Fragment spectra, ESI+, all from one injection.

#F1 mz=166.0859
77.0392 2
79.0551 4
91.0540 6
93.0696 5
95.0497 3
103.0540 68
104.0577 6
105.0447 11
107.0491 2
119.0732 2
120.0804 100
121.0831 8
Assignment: [M+H]+, C9H11NO2, NC(Cc1ccccc1)C(=O)O, Phenylalanine [level 2]. Belongs to Organic acids and derivatives > Carboxylic acids and derivatives. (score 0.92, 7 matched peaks). It comes off at 0.5 min.
Peak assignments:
79.0551: C6H7+ loss of C3H5NO2
91.0540: C7H7+ benzyl/tropylium
93.0696: C7H9+ loss of C2H3NO2
95.0497: C6H7O+ loss of C3H5NO
103.0540: C8H7+ loss of CH5NO2
120.0804: C8H10N+ phenylalanine immonium

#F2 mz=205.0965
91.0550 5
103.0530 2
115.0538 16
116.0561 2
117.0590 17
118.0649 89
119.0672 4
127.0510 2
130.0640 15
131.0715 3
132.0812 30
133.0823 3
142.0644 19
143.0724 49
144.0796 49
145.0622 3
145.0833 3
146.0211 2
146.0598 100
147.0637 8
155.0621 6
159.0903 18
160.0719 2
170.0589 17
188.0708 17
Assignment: Level 2: Tryptophan | C11H12N2O2 | [M+H]+ | NC(Cc1c[nH]c2ccccc12)C(=O)O. Compound class: Indoles and derivatives. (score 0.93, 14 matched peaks). It comes off at 0.9 min.
Peak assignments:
91.0550: C7H7+
115.0538: C9H7+ loss of C2H6N2O2
118.0649: C8H8N+ loss of C3H5NO2
127.0510: C5H7N2O2+ loss of C6H6
130.0640: C9H8N+ indolylmethyl (quinolinium)
132.0812: C9H10N+ loss of C2H3NO2
142.0644: C10H8N+ loss of CH5NO2
143.0724: C10H9N+•
144.0796: C10H10N+ loss of CH3NO2
146.0598: C9H8NO+ loss of C2H5NO
170.0589: C11H8NO+ loss of H2O + NH3
188.0708: C11H10NO2+ loss of NH3

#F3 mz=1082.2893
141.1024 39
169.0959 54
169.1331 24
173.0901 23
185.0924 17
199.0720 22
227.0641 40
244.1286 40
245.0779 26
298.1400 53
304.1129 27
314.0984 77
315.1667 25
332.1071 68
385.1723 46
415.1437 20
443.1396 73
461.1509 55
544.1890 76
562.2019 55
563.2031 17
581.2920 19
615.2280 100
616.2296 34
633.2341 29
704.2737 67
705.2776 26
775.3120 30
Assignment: Unassigned. It comes off at 4.7 min.

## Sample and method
Source given for the study: food metagenome
Mass spectrometer: maXis
Material: Smelt_raw
Extract: ethanol-water (19:1)
Method: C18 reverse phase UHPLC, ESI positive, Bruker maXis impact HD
Setting: solid material, frozen
Title: GFOP - Food - Beverage - Data set 1
Repository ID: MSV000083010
